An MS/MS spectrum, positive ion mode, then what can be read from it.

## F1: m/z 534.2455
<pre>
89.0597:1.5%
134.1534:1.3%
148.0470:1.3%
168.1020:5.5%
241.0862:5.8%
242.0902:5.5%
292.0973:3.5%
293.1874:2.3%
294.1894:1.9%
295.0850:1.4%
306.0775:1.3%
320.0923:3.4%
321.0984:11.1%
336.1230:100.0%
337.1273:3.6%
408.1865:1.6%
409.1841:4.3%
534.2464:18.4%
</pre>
Not annotated. Observed at 3.8 min.

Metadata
Species: Homo sapiens
MS platform: Q Exactive
Run details: method: C18 reverse phase, positive ESI, Q Exactive; extract: ethanol-water (9:1); clinical group: Staphylococcus aureus device infection; time: day 21; treatment: bacteriophage therapy with antibiotics; material: feces swab
Project: Bacteriophage
Keywords: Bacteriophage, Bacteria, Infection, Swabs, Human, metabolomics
